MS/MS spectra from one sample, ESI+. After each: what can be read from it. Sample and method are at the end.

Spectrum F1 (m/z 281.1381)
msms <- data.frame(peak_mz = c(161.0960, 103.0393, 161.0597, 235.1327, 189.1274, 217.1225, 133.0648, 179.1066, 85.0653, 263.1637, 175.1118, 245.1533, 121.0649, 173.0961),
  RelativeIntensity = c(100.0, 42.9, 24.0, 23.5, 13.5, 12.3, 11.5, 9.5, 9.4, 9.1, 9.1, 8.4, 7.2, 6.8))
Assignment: Ion formula C15H21O5+; adduct and structure open. RT 443 s.
Fragment ions: m/z 85.0653 C5H9O+; m/z 103.0393 C4H7O3+; m/z 121.0649 C8H9O+; m/z 133.0648 C9H9O+; m/z 161.0597 C10H9O2+; m/z 161.0960 C11H13O+; m/z 173.0961 C12H13O+; m/z 175.1118 C12H15O+; m/z 179.1066 C11H15O2+; m/z 189.1274 C13H17O+ (loss of C2H4O4); m/z 217.1225 C14H17O2+ (loss of CH2O2 + H2O); m/z 235.1327 C14H19O3+ (loss of CH2O2)

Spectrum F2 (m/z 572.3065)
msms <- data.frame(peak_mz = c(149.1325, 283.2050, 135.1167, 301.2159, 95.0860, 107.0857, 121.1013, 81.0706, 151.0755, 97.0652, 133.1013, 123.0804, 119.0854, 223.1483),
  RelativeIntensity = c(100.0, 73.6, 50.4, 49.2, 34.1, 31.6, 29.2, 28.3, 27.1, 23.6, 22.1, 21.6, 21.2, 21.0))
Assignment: Likely formula C28H42O11 ([M+NH4]+, ion C28H46NO11+). RT 448 s.
Fragment ions: m/z 81.0706 C6H9+; m/z 95.0860 C7H11+; m/z 97.0652 C6H9O+; m/z 107.0857 C8H11+; m/z 119.0854 C9H11+; m/z 121.1013 C9H13+; m/z 123.0804 C8H11O+; m/z 133.1013 C10H13+; m/z 135.1167 C10H15+; m/z 149.1325 C11H17+; m/z 151.0755 C9H11O2+; m/z 223.1483 C17H19+; m/z 283.2050 C20H27O+; m/z 301.2159 C20H29O2+

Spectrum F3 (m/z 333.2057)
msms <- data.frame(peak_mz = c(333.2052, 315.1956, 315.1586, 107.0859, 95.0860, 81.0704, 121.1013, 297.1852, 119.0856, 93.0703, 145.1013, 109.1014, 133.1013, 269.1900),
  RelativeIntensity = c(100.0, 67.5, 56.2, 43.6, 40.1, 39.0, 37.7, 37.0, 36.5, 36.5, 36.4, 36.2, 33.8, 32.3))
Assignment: Ion formula C20H29O4+; adduct and structure open. RT 450 s.
Fragment ions: m/z 81.0704 C6H9+; m/z 93.0703 C7H9+; m/z 95.0860 C7H11+; m/z 107.0859 C8H11+; m/z 109.1014 C8H13+; m/z 119.0856 C9H11+; m/z 121.1013 C9H13+; m/z 133.1013 C10H13+; m/z 145.1013 C11H13+; m/z 269.1900 C19H25O+ (loss of CH2O2 + H2O); m/z 297.1852 C20H25O2+ (loss of 2 H2O); m/z 315.1956 C20H27O3+ (loss of H2O); m/z 333.2052 C20H29O4+ (precursor)

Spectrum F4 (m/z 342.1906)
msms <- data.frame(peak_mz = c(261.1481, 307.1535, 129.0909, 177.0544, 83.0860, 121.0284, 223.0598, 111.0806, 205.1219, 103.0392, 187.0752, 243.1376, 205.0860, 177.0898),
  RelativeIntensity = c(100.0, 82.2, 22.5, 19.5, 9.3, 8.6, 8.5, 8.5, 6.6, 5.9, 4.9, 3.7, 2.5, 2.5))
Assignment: Likely formula C17H24O6 ([M+NH4]+, ion C17H28NO6+). RT 451 s.
Fragment ions: m/z 83.0860 C6H11+; m/z 103.0392 C4H7O3+; m/z 111.0806 C7H11O+; m/z 121.0284 C7H5O2+; m/z 129.0909 C7H13O2+; m/z 177.0544 C10H9O3+; m/z 187.0752 C12H11O2+; m/z 205.1219 C13H17O2+; m/z 261.1481 C16H21O3+ (loss of CH7NO3); m/z 307.1535 C17H23O5+ (loss of H2O + NH3)

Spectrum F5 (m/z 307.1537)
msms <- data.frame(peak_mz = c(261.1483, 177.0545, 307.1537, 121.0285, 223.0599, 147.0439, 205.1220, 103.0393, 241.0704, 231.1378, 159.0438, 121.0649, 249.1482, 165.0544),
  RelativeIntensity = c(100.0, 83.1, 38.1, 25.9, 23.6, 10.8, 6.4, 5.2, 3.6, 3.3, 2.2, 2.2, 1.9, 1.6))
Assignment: Ion formula C17H23O5+; adduct and structure open. RT 453 s.
Fragment ions: m/z 103.0393 C4H7O3+; m/z 121.0285 C7H5O2+; m/z 147.0439 C9H7O2+; m/z 177.0545 C10H9O3+; m/z 205.1220 C13H17O2+; m/z 223.0599 C11H11O5+ (loss of C6H12); m/z 261.1483 C16H21O3+ (loss of CH2O2); m/z 307.1537 C17H23O5+ (precursor)

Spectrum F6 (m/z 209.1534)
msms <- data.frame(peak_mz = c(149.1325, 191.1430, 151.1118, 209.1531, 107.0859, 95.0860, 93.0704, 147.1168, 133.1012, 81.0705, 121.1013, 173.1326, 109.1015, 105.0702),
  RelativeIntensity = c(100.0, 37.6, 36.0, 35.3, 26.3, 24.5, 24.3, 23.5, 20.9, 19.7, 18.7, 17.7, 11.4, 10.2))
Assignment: Ion formula C13H21O2+; adduct and structure open. RT 454 s.
Fragment ions: m/z 81.0705 C6H9+; m/z 93.0704 C7H9+; m/z 95.0860 C7H11+; m/z 105.0702 C8H9+; m/z 107.0859 C8H11+; m/z 109.1015 C8H13+; m/z 121.1013 C9H13+ (loss of C4H8O2); m/z 133.1012 C10H13+ (loss of C3H8O2); m/z 147.1168 C11H15+ (loss of C2H6O2); m/z 149.1325 C11H17+ (loss of C2H4O2); m/z 151.1118 C10H15O+ (loss of C3H6O); m/z 173.1326 C13H17+ (loss of 2 H2O); m/z 191.1430 C13H19O+ (loss of H2O); m/z 209.1531 C13H21O2+ (precursor)

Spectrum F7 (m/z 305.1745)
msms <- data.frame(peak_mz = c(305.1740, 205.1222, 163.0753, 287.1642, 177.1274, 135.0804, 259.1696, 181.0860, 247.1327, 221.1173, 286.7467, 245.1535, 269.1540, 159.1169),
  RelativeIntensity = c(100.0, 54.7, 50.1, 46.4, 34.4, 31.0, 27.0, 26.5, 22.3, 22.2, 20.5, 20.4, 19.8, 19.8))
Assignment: Ion formula C18H25O4+; adduct and structure open. RT 456 s.
Fragment ions: m/z 135.0804 C9H11O+; m/z 159.1169 C12H15+; m/z 163.0753 C10H11O2+; m/z 177.1274 C12H17O+; m/z 181.0860 C10H13O3+; m/z 205.1222 C13H17O2+; m/z 221.1173 C13H17O3+ (loss of C5H8O); m/z 245.1535 C16H21O2+ (loss of C2H4O2); m/z 247.1327 C15H19O3+ (loss of C3H6O); m/z 259.1696 C17H23O2+ (loss of CH2O2); m/z 269.1540 C18H21O2+ (loss of 2 H2O); m/z 287.1642 C18H23O3+ (loss of H2O); m/z 305.1740 C18H25O4+ (precursor)

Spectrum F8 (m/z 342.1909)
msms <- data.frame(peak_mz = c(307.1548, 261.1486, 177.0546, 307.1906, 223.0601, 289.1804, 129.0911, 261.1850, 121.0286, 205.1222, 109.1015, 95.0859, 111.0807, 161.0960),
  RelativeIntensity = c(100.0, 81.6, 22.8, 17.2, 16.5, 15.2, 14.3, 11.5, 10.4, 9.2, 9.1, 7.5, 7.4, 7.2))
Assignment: Likely formula C17H24O6 ([M+NH4]+, ion C17H28NO6+). RT 457 s.
Fragment ions: m/z 95.0859 C7H11+; m/z 109.1015 C8H13+; m/z 111.0807 C7H11O+; m/z 121.0286 C7H5O2+; m/z 129.0911 C7H13O2+; m/z 161.0960 C11H13O+; m/z 177.0546 C10H9O3+; m/z 205.1222 C13H17O2+; m/z 261.1486 C16H21O3+ (loss of CH7NO3); m/z 307.1548 C17H23O5+ (loss of H2O + NH3)

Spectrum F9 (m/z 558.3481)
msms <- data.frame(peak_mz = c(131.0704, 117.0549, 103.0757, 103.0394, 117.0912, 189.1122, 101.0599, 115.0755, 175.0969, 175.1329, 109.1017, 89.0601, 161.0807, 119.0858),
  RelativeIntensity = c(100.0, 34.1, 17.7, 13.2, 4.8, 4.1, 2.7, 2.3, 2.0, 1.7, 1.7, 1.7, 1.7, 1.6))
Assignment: Likely formula C25H48O12 ([M+NH4]+, ion C25H52NO12+). RT 457 s.
Fragment ions: m/z 103.0394 C4H7O3+; m/z 103.0757 C5H11O2+; m/z 117.0549 C5H9O3+; m/z 117.0912 C6H13O2+; m/z 131.0704 C6H11O3+; m/z 189.1122 C9H17O4+

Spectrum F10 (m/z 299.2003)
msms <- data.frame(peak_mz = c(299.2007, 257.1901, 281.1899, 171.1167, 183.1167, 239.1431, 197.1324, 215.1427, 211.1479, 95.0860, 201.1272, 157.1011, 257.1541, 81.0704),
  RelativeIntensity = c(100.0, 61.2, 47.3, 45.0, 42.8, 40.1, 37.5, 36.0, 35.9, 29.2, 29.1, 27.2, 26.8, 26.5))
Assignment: Ion formula C20H27O2+; adduct and structure open. RT 457 s.
Fragment ions: m/z 81.0704 C6H9+; m/z 95.0860 C7H11+; m/z 157.1011 C12H13+; m/z 171.1167 C13H15+; m/z 183.1167 C14H15+; m/z 197.1324 C15H17+; m/z 201.1272 C14H17O+ (loss of C6H10O); m/z 211.1479 C16H19+ (loss of C4H8O2); m/z 215.1427 C15H19O+ (loss of C5H8O); m/z 239.1431 C17H19O+ (loss of C3H8O); m/z 257.1541 C17H21O2+ (loss of C3H6); m/z 257.1901 C18H25O+ (loss of C2H2O); m/z 281.1899 C20H25O+ (loss of H2O); m/z 299.2007 C20H27O2+ (precursor)

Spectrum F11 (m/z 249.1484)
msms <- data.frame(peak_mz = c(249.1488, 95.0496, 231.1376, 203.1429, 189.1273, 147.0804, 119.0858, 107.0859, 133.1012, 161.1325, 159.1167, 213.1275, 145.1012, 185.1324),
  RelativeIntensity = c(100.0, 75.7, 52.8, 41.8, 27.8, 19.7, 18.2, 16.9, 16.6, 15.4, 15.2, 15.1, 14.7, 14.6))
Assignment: Likely formula C15H20O3 ([M+H]+, ion C15H21O3+). Class: Prenol lipids. RT 457 s.
Fragment ions: m/z 95.0496 C6H7O+; m/z 107.0859 C8H11+; m/z 119.0858 C9H11+; m/z 133.1012 C10H13+; m/z 145.1012 C11H13+; m/z 147.0804 C10H11O+; m/z 159.1167 C12H15+ (loss of C3H6O3); m/z 161.1325 C12H17+ (loss of C3H4O3); m/z 185.1324 C14H17+ (loss of CH2O2 + H2O); m/z 189.1273 C13H17O+ (loss of C2H4O2); m/z 203.1429 C14H19O+ (loss of CH2O2); m/z 213.1275 C15H17O+ (loss of 2 H2O); m/z 231.1376 C15H19O2+ (loss of H2O); m/z 249.1488 C15H21O3+ (precursor)

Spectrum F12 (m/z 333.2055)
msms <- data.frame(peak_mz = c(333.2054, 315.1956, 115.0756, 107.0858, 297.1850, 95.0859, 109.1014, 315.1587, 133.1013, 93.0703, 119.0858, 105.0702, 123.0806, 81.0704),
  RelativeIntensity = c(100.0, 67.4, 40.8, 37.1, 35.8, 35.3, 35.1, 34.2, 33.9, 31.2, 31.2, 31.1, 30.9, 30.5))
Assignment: Likely formula C20H28O4 ([M+H]+, ion C20H29O4+). RT 458 s.
Fragment ions: m/z 81.0704 C6H9+; m/z 93.0703 C7H9+; m/z 95.0859 C7H11+; m/z 105.0702 C8H9+; m/z 107.0858 C8H11+; m/z 109.1014 C8H13+; m/z 115.0756 C6H11O2+; m/z 119.0858 C9H11+; m/z 123.0806 C8H11O+; m/z 133.1013 C10H13+; m/z 297.1850 C20H25O2+ (loss of 2 H2O); m/z 315.1956 C20H27O3+ (loss of H2O); m/z 333.2054 C20H29O4+ (precursor)

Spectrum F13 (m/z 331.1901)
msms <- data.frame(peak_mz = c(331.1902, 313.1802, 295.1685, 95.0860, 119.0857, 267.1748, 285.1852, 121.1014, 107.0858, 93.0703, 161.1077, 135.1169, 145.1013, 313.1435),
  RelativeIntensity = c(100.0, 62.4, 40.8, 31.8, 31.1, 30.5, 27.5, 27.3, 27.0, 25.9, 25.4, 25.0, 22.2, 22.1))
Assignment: Ion formula C20H27O4+; adduct and structure open. RT 460 s.
Fragment ions: m/z 93.0703 C7H9+; m/z 95.0860 C7H11+; m/z 107.0858 C8H11+; m/z 119.0857 C9H11+; m/z 121.1014 C9H13+; m/z 135.1169 C10H15+; m/z 145.1013 C11H13+; m/z 267.1748 C19H23O+ (loss of CH2O2 + H2O); m/z 285.1852 C19H25O2+ (loss of CH2O2); m/z 313.1802 C20H25O3+ (loss of H2O); m/z 331.1902 C20H27O4+ (precursor)

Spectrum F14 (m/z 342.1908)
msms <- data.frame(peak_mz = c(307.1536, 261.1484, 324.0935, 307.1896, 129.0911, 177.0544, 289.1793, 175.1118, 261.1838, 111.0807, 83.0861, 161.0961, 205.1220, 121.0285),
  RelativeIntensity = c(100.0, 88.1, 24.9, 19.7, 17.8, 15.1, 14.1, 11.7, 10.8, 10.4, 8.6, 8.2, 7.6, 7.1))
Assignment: Likely formula C17H24O6 ([M+NH4]+, ion C17H28NO6+). RT 463 s.
Fragment ions: m/z 83.0861 C6H11+; m/z 111.0807 C7H11O+; m/z 121.0285 C7H5O2+; m/z 129.0911 C7H13O2+; m/z 161.0961 C11H13O+; m/z 175.1118 C12H15O+; m/z 177.0544 C10H9O3+; m/z 205.1220 C13H17O2+; m/z 261.1484 C16H21O3+ (loss of CH7NO3); m/z 307.1536 C17H23O5+ (loss of H2O + NH3)

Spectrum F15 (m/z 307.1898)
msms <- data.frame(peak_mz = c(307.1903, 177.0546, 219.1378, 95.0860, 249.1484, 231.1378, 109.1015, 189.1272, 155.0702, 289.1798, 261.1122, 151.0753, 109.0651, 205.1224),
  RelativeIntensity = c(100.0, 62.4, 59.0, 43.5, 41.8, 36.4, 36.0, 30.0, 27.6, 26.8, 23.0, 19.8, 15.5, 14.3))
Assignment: Ion formula C18H27O4+; adduct and structure open. RT 473 s.
Fragment ions: m/z 95.0860 C7H11+; m/z 109.0651 C7H9O+; m/z 109.1015 C8H13+; m/z 151.0753 C9H11O2+; m/z 155.0702 C8H11O3+; m/z 177.0546 C10H9O3+; m/z 189.1272 C13H17O+; m/z 205.1224 C13H17O2+; m/z 219.1378 C14H19O2+ (loss of C4H8O2); m/z 231.1378 C15H19O2+ (loss of C3H8O2); m/z 249.1484 C15H21O3+ (loss of C3H6O); m/z 289.1798 C18H25O3+ (loss of H2O); m/z 307.1903 C18H27O4+ (precursor)

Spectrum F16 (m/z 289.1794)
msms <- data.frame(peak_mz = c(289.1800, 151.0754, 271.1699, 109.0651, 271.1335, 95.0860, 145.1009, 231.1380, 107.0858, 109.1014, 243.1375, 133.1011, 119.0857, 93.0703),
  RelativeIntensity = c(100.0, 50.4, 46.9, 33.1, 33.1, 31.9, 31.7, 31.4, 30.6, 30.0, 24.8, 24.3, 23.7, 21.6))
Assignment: Ion formula C18H25O3+; adduct and structure open. RT 474 s.
Fragment ions: m/z 93.0703 C7H9+; m/z 95.0860 C7H11+; m/z 107.0858 C8H11+; m/z 109.0651 C7H9O+; m/z 109.1014 C8H13+; m/z 119.0857 C9H11+; m/z 133.1011 C10H13+; m/z 145.1009 C11H13+; m/z 151.0754 C9H11O2+; m/z 231.1380 C15H19O2+ (loss of C3H6O); m/z 243.1375 C16H19O2+ (loss of C2H6O); m/z 271.1699 C18H23O2+ (loss of H2O); m/z 289.1800 C18H25O3+ (precursor)

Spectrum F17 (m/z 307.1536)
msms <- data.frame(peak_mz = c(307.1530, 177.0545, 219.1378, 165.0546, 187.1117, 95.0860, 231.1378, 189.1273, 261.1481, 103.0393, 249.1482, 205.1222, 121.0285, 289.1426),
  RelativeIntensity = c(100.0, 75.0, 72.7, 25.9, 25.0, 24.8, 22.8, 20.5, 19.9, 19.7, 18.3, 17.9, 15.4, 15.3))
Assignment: Ion formula C17H23O5+; adduct and structure open. RT 474 s.
Fragment ions: m/z 95.0860 C7H11+; m/z 103.0393 C4H7O3+; m/z 121.0285 C7H5O2+; m/z 165.0546 C9H9O3+; m/z 177.0545 C10H9O3+; m/z 187.1117 C13H15O+; m/z 189.1273 C13H17O+; m/z 205.1222 C13H17O2+; m/z 219.1378 C14H19O2+ (loss of C3H4O3); m/z 231.1378 C15H19O2+ (loss of C2H4O3); m/z 249.1482 C15H21O3+ (loss of C2H2O2); m/z 261.1481 C16H21O3+ (loss of CH2O2); m/z 307.1530 C17H23O5+ (precursor)

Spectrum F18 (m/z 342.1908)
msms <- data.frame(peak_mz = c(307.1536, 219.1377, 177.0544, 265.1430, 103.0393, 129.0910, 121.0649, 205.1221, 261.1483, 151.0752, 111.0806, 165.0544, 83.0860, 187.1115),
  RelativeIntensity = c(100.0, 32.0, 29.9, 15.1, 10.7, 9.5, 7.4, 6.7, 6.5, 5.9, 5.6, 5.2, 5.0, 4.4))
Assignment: Likely formula C17H24O6 ([M+NH4]+, ion C17H28NO6+). RT 475 s.
Fragment ions: m/z 83.0860 C6H11+; m/z 103.0393 C4H7O3+; m/z 111.0806 C7H11O+; m/z 121.0649 C8H9O+; m/z 129.0910 C7H13O2+; m/z 151.0752 C9H11O2+; m/z 165.0544 C9H9O3+; m/z 177.0544 C10H9O3+; m/z 187.1115 C13H15O+; m/z 205.1221 C13H17O2+; m/z 219.1377 C14H19O2+; m/z 261.1483 C16H21O3+ (loss of CH7NO3); m/z 265.1430 C15H21O4+ (loss of C2H7NO2); m/z 307.1536 C17H23O5+ (loss of H2O + NH3)

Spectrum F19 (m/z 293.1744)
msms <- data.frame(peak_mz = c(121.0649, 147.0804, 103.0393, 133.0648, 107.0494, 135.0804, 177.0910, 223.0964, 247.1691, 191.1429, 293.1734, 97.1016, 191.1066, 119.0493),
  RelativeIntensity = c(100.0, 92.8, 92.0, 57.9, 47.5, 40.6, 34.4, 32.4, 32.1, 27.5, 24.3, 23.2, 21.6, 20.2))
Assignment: Ion formula C17H25O4+; adduct and structure open. RT 479 s.
Fragment ions: m/z 97.1016 C7H13+; m/z 103.0393 C4H7O3+; m/z 107.0494 C7H7O+; m/z 119.0493 C8H7O+; m/z 121.0649 C8H9O+; m/z 133.0648 C9H9O+; m/z 135.0804 C9H11O+; m/z 147.0804 C10H11O+; m/z 177.0910 C11H13O2+; m/z 191.1066 C12H15O2+; m/z 191.1429 C13H19O+; m/z 223.0964 C12H15O4+ (loss of C5H10); m/z 247.1691 C16H23O2+ (loss of CH2O2); m/z 293.1734 C17H25O4+ (precursor)

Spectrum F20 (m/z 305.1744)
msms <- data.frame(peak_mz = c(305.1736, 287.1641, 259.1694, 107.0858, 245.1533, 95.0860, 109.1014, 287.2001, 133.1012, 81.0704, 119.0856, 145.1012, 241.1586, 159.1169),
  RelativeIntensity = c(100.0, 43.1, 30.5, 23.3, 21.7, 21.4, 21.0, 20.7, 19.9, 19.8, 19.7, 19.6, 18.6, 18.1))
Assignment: Ion formula C18H25O4+; adduct and structure open. RT 480 s.
Fragment ions: m/z 81.0704 C6H9+; m/z 95.0860 C7H11+; m/z 107.0858 C8H11+; m/z 109.1014 C8H13+; m/z 119.0856 C9H11+; m/z 133.1012 C10H13+; m/z 145.1012 C11H13+; m/z 159.1169 C12H15+; m/z 241.1586 C17H21O+ (loss of CH2O2 + H2O); m/z 245.1533 C16H21O2+ (loss of C2H4O2); m/z 259.1694 C17H23O2+ (loss of CH2O2); m/z 287.1641 C18H23O3+ (loss of H2O); m/z 305.1736 C18H25O4+ (precursor)

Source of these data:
Source given for the study: environmental samples
Instrument: Q Exactive
Sample: material: seawater dissolved organic matter; depth (m): 11; extract: solid phase extraction (PPL), methanol elution; setting: nearshore; method: C18 reverse phase, Q Exactive
Dataset: DOM samples from Aruba 2019
Keywords: dissolved organic matter
